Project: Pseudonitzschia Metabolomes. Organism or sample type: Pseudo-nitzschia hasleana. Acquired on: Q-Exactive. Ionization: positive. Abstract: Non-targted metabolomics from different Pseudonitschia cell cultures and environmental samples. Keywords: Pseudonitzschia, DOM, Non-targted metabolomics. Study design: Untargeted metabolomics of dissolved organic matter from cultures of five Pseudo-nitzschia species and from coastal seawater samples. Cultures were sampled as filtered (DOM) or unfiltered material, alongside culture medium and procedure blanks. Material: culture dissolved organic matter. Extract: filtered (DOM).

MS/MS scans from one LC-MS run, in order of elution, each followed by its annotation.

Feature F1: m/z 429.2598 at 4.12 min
# below 10%
124.0758 [C7H10NO+] 148.0758 [C9H10NO+] 192.1382 [C12H18NO+] 202.1077 [C9H16NO4+] 184.0971 [C9H14NO3+] 175.1121 [C12H15O+] 136.1122 [C9H14N+] 105.0699 [C8H9+] 357.2172 121.0651 107.0858 119.0855
# above 10% of base peak
411.2494 [C21H35N2O6+ loss of H2O] 393.2389 [C21H33N2O5+ loss of 2 H2O] 429.2601 [C21H37N2O7+ (precursor)] 166.0865 [C9H12NO2+] 375.2284 [C21H31N2O4+ loss of 3 H2O] 147.1169 [C11H15+]
Assignment: Likely formula C21H36N2O7 ([M+H]+, ion C21H37N2O7+). Confidence 0.98.

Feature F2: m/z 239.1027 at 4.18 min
# below 10%
179.0816 [C9H11N2O2+ loss of C2H4O2] 193.0974 [C10H13N2O2+ loss of CH2O2] 180.0893 [C9H12N2O2+•] 189.0660 [C10H9N2O2+ loss of CH6O2] 133.0760 [C8H9N2+ loss of C3H6O4] 194.1051 147.0554 [C8H7N2O+ loss of C3H8O3] 134.0838 145.0761 [C9H9N2+ loss of C2H6O4] 121.0758
# above 10% of base peak
239.1027 [C11H15N2O4+ (precursor)] 161.0711 [C9H9N2O+ loss of C2H6O3] 221.0925 [C11H13N2O3+ loss of H2O] 207.0766 [C10H11N2O3+ loss of CH4O]
Assignment: Likely formula C11H14N2O4 ([M+H]+, ion C11H15N2O4+). Confidence 0.97.
Possible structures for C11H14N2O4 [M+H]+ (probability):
- 3-[5-(3-methoxy-3-oxopropyl)pyrazin-2-yl]propanoic acid, COC(=O)CCc1cnc(CCC(=O)O)cn1 (17%)
- other (83%)

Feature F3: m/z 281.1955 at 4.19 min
# below 10%
235.0973 189.0914 161.1178 [C8H17O3+ loss of C5H12O3] 175.0759 240.1066 119.0858 [C9H11+ loss of C4H18O6] 161.0959 175.1120 107.0703 [C4H11O3+ loss of C9H18O3]
# above 10% of base peak
89.0598 [C4H9O2+ loss of C9H20O4] 103.0754 [C5H11O2+ loss of C8H18O4] 147.1017 [C7H15O3+ loss of C6H14O3] 117.0911 [C6H13O2+ loss of C7H16O4] 85.0651 [C5H9O+ loss of C8H20O5] 101.0602 [C5H9O2+ loss of C8H20O4] 178.0868 263.1254 87.0442 [C4H7O2+ loss of C9H22O4]
Assignment: Likely formula C13H28O6 ([M+H]+, ion C13H29O6+). Confidence 0.97.

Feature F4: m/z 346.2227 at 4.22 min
# below 10%
147.1169 [C11H15+ loss of C6H17NO6] 105.0700 [C8H9+] 107.0855 [C8H11+] 93.0700 [C7H9+] 145.1012 [C11H13+] 133.1013 [C10H13+] 119.0856 [C9H11+] 159.1170 [C12H15+ loss of C5H17NO6] 81.0701 [C6H9+] 95.0857 [C7H11+] 284.2216 254.1747 310.2011 135.1168
# above 10% of base peak
346.2232 [C17H32NO6+ (precursor)] 102.0550 [C4H8NO2+] 120.0656 [C4H10NO3+] 328.2119 [C17H30NO5+ loss of H2O]
Assignment: Likely formula C17H31NO6 ([M+H]+, ion C17H32NO6+). Confidence 0.75.

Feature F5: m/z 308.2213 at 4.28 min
# below 10%
290.1393
# above 10% of base peak
264.2321 [C17H30NO+ loss of CO2] 308.2215 [C18H30NO3+ (precursor)] 246.2217 [C17H28N+ loss of CH2O3]
Assignment: Level 4: C18H29NO3 | [M+H]+.

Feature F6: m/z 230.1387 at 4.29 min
# below 10%
121.0886 212.1276 188.0466
# above 10% of base peak
155.0704 [C8H11O3+ loss of C3H9NO] 109.0649 [C7H9O+ loss of C4H11NO3]
Assignment: Likely formula C11H16O4 ([M+NH4]+, ion C11H20NO4+). Confidence 0.78.

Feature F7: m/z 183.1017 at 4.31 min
# below 10%
109.0648 [C7H9O+ loss of C3H6O2] 109.1013 [C8H13+ loss of C2H2O3] 93.0699 [C7H9+ loss of C3H6O3] 105.0701 [C8H9+ loss of C2H6O3] 159.9693 125.0600 [C7H9O2+ loss of C3H6O] 81.0700 137.0598
# above 10% of base peak
123.0805 [C8H11O+ loss of C2H4O2] 95.0856 [C7H11+ loss of C3H4O3] 165.0912 [C10H13O2+ loss of H2O] 147.0805 [C10H11O+ loss of 2 H2O] 113.9637 119.0856 [C9H11+ loss of CH2O2 + H2O] 121.1012 [C9H13+ loss of CH2O3] 137.0961 [C9H13O+ loss of CH2O2] 131.9743 183.1015 [C10H15O3+ (precursor)]
Assignment: Likely formula C10H14O3 ([M+H]+, ion C10H15O3+). Confidence 0.89.

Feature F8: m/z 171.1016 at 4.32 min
# below 10%
171.1022 [C9H15O3+ (precursor)] 111.0441 [C6H7O2+ loss of C3H8O] 88.9526 97.0650 79.0545 83.0493 81.0701 95.0492 148.0187 125.0599 97.0074
# above 10% of base peak
111.0805 [C7H11O+ loss of C2H4O2] 125.0962 [C8H13O+ loss of CH2O2] 83.0857 [C6H11+ loss of C3H4O3] 107.0856 [C8H11+ loss of CH2O2 + H2O] 93.0699 [C7H9+ loss of C2H6O3] 153.0911 [C9H13O2+ loss of H2O] 89.0710
Assignment: Likely formula C9H14O3 ([M+H]+, ion C9H15O3+). Confidence 0.91.

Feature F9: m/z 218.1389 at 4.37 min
# below 10%
95.0857 [C7H11+ loss of C3H9NO4] 115.0755 [C6H11O2+ loss of C4H9NO2] 143.0705
# above 10% of base peak
155.1068 [C9H15O2+ loss of CH5NO2] 97.0649 [C6H9O+ loss of C4H11NO3] 201.1123 [C10H17O4+ loss of NH3] 113.0962 [C7H13O+ loss of C3H7NO3]
Assignment: Composition C10H20NO4+; not identified further. Confidence 1.00.

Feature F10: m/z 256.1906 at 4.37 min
# below 10%
203.0700 220.1702 [C14H22NO+ loss of 2 H2O] 238.1084 178.0865 150.0911 121.1009 [C9H13+ loss of C5H13NO3] 220.1042 154.1222 109.0647 95.0857 97.0645 206.0819
# above 10% of base peak
256.1907 [C14H26NO3+ (precursor)] 111.0441 [C6H7O2+ loss of C8H19NO] 238.1803 [C14H24NO2+ loss of H2O] 221.0809 224.0923 196.0969
Assignment: Composition C14H26NO3+; not identified further. Confidence 0.99.

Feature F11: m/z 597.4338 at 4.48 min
# below 10%
227.1764 [C12H23N2O2+] 579.4211 [C30H55N6O5+ loss of H2O] 128.0708 [C6H10NO2+] 228.1602 [C12H22NO3+] 351.1766 217.1201 [C10H13N6+]
# above 10% of base peak
210.1490 [C12H20NO2+] 597.4318 [C30H57N6O6+ (precursor)] 580.4078 [C30H54N5O6+ loss of NH3] 337.2123 [C18H29N2O4+] 209.1649 [C12H21N2O+] 100.1121 [C6H14N+] 182.1547 [C11H20NO+] 244.2009 336.2280 [C18H30N3O3+] 354.2383 [C18H32N3O4+]
Assignment: Likely formula C30H56N6O6 ([M+H]+, ion C30H57N6O6+). Confidence 0.92.
Possible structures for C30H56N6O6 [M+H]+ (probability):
- NC(=O)CCCCC(=O)NCCCCCCNC(=O)CCCCC(=O)NCCCCCCNC(=O)CCCCC(N)=O (in silico) (14%)
- other (86%)

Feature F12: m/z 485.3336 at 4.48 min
# below 10%
336.2288 [C18H30N3O3+ loss of C6H15NO3]
# above 10% of base peak
210.1491 [C12H20NO2+] 114.0915 [C6H12NO+] 485.3339 [C24H45N4O6+ (precursor)] 337.2121 [C18H29N2O4+ loss of C6H16N2O2] 468.3076 [C24H42N3O6+ loss of NH3] 100.1122 [C6H14N+] 182.1541 [C11H20NO+] 244.2016 [C12H26N3O2+] 354.2392 [C18H32N3O4+ loss of C6H13NO2] 227.1756 [C12H23N2O2+] 209.1650 [C12H21N2O+] 358.2700 [C18H36N3O4+ loss of C6H9NO2] 128.0708 [C6H10NO2+] 355.2233 [C18H31N2O5+ loss of C6H14N2O] 467.3236 [C24H43N4O5+ loss of H2O] 228.1597 [C12H22NO3+] 341.2431 [C18H33N2O4+ loss of C6H12N2O2]
Assignment: Likely formula C24H44N4O6 ([M+H]+, ion C24H45N4O6+). Likely class: Fatty Acyls. Confidence 0.98.

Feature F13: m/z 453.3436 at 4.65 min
# below 10%
226.1917 [C12H24N3O+] 336.2282 [C18H30N3O3+ loss of C6H15NO] 182.1541 [C11H20NO+] 326.2803 [C18H36N3O2+ loss of C6H9NO2] 139.0866 [C7H11N2O+] 83.0857 [C6H11+] 128.0708 [C6H10NO2+] 228.1593 [C12H22NO3+] 111.0445 [C6H7O2+] 417.3234 [C24H41N4O2+ loss of 2 H2O] 227.1757 [C12H23N2O2+] 140.0706 127.0867
# above 10% of base peak
453.3440 [C24H45N4O4+ (precursor)] 435.3333 [C24H43N4O3+ loss of H2O] 209.1651 [C12H21N2O+] 100.1121 [C6H14N+] 210.1491 [C12H20NO2+]
Assignment: Composition C24H45N4O4+; not identified further. Confidence 1.00.

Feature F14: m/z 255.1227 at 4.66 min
# above 10% of base peak
191.1069 [C12H15O2+ loss of CH2O2 + H2O] 219.1020 [C13H15O3+ loss of 2 H2O] 123.0805 [C8H11O+ loss of C5H8O4] 237.1121 [C13H17O4+ loss of H2O] 111.0442 [C6H7O2+ loss of C7H12O3] 201.0910 [C13H13O2+ loss of 3 H2O] 177.0912 [C11H13O2+ loss of C2H6O3] 209.1175 [C12H17O3+ loss of CH2O2] 167.1069 [C10H15O2+ loss of C3H4O3] 139.1118 [C9H15O+ loss of C4H4O4] 149.0962 [C10H13O+ loss of C3H6O4] 173.0961 [C12H13O+ loss of CH6O4] 255.1213 [C13H19O5+ (precursor)] 109.0649 [C7H9O+ loss of C6H10O4] 151.0756 [C9H11O2+ loss of C4H8O3] 159.0809 [C11H11O+ loss of C2H8O4] 121.1012 [C9H13+ loss of C4H6O5] 145.1014 [C11H13+ loss of C2H6O5]
Assignment: Composition C13H19O5+; not identified further. Confidence 1.00.

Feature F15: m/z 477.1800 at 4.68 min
# below 10%
103.0388 [C4H7O3+]
# above 10% of base peak
321.0867 [C11H10FN8O3+ loss of C12H12] 139.0865 [C7H11N2O+] 165.0661 [C8H9N2O2+] 293.0918 137.0708 [C7H9N2O+] 122.0602 [C7H8NO+] 477.1764 [C23H22FN8O3+ (precursor)] 459.1728 87.0441 [C4H7O2+] 298.1182 [C16H16N3O3+ loss of C7H6FN5] 117.0550 [C5H9O3+] 442.1408 [C23H17FN7O2+ loss of H2O + NH3] 416.1601 [C22H20N6O3+•] 280.1079 [C16H14N3O2+ loss of C7H8FN5O] 413.1654 [C22H18FN8+ loss of CH2O2 + H2O] 255.1127 269.0914
Assignment: Formula C23H21FN8O3 ([M+H]+), rings plus double bonds: 17. No structure assigned.

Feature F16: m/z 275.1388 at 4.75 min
# below 10%
212.1072 [C14H14NO+ loss of CH5NO2] 229.1332 [C14H17N2O+ loss of CH2O2] 239.1179 [C15H15N2O+ loss of 2 H2O] 240.1023 215.1476 101.0599
# above 10% of base peak
257.1287 [C15H17N2O2+ loss of H2O] 275.1398 [C15H19N2O3+ (precursor)] 242.1052 [C14H14N2O2+•] 229.0977 [C13H13N2O2+ loss of C2H6O] 228.0895 [C13H12N2O2+•] 114.0915 [C6H12NO+ loss of C9H7NO2] 115.0949
Assignment: Likely formula C15H18N2O3 ([M+H]+, ion C15H19N2O3+). Confidence 0.92.

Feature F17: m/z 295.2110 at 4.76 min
# below 10%
277.1066 233.1514 235.0946 295.2067 249.1116 179.1283 [C8H19O4+ loss of C6H12O2] 115.0751 [C6H11O2+ loss of C8H20O4] 277.1406 189.0910 121.1013 [C9H13+ loss of C5H18O6] 175.1116 203.1068 99.0805 [C6H11O+ loss of C8H20O5] 175.1330 [C9H19O3+ loss of C5H12O3]
# above 10% of base peak
103.0755 [C5H11O2+ loss of C9H20O4] 117.0911 [C6H13O2+ loss of C8H18O4] 161.1177 [C8H17O3+ loss of C6H14O3] 101.0598 [C5H9O2+ loss of C9H22O4]
Assignment: Likely formula C14H30O6 ([M+H]+, ion C14H31O6+). Confidence 0.94.
Possible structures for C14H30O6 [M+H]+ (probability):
- CC(O)COC(C)COC(C)COC(C)COCCO (in silico) (14%)
- CC(O)COCC(C)OCCOC(C)COCC(C)O (3%)
- other (83%)

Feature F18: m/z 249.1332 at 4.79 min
# below 10%
199.0966 [C10H15O4+ loss of CH6O2] 101.0598 [C5H9O2+ loss of C6H12O4] 193.0862 89.0599 99.0805 127.0753
# above 10% of base peak
111.0441 [C6H7O2+ loss of C5H14O4] 115.0754 [C6H11O2+ loss of C5H10O4] 129.0547 [C6H9O3+ loss of C5H12O3] 161.0810 [C7H13O4+ loss of C4H8O2] 155.0704 [C8H11O3+ loss of C3H10O3] 187.0966 [C9H15O4+ loss of C2H6O2] 217.1076 [C10H17O5+ loss of CH4O] 143.0704 [C7H11O3+ loss of C4H10O3] 173.0810 [C8H13O4+ loss of C3H8O2] 83.0493 [C5H7O+ loss of C6H14O5] 97.0649 [C6H9O+ loss of C5H12O5]
Assignment: Likely formula C11H20O6 ([M+H]+, ion C11H21O6+). Confidence 0.99.
Possible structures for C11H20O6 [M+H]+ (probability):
- 6-O-[2-(2-hydroxyethoxy)ethyl] 1-O-methyl hexanedioate, COC(=O)CCCCC(=O)OCCOCCO (in silico) (13%)
- O=C(O)CCCCCC(=O)OCCOCCO (in silico) (4%)
- other (83%)

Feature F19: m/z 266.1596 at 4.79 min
# below 10%
83.0494 [C5H7O+ loss of C6H17NO5] 97.0647 [C6H9O+ loss of C5H15NO5] 199.0967 [C10H15O4+ loss of CH9NO2] 248.1293 89.0599 101.0597 164.0710
# above 10% of base peak
217.1075 [C10H17O5+ loss of CH7NO] 161.0811 [C7H13O4+ loss of C4H11NO2] 111.0442 [C6H7O2+ loss of C5H17NO4] 187.0967 [C9H15O4+ loss of C2H9NO2] 115.0755 [C6H11O2+ loss of C5H13NO4] 143.0704 [C7H11O3+ loss of C4H13NO3] 129.0547 [C6H9O3+ loss of C5H15NO3] 155.0705 [C8H11O3+ loss of C3H13NO3] 173.0811 [C8H13O4+ loss of C3H11NO2] 249.1335 [C11H21O6+ loss of NH3]
Assignment: Likely formula C11H20O6 ([M+NH4]+, ion C11H24NO6+). Confidence 1.00.
Possible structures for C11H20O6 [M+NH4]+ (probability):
- 6-O-[2-(2-hydroxyethoxy)ethyl] 1-O-methyl hexanedioate, COC(=O)CCCCC(=O)OCCOCCO (in silico) (15%)
- O=C(O)CCCCCC(=O)OCCOCCO (in silico) (3%)
- other (82%)

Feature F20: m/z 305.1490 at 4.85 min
# below 10%
170.0812 [C8H12NO3+ loss of C8H9NO] 124.0758 [C7H10NO+ loss of C9H11NO3] 287.1382 [C16H19N2O3+ loss of H2O] 122.0603
# above 10% of base peak
164.0708 [C9H10NO2+ loss of C7H11NO2] 136.0759 [C8H10NO+ loss of C8H11NO3] 152.0708 [C8H10NO2+ loss of C8H11NO2] 182.0815 [C9H12NO3+ loss of C7H9NO]
Assignment: Composition C16H21N2O4+; not identified further. Confidence 1.00.
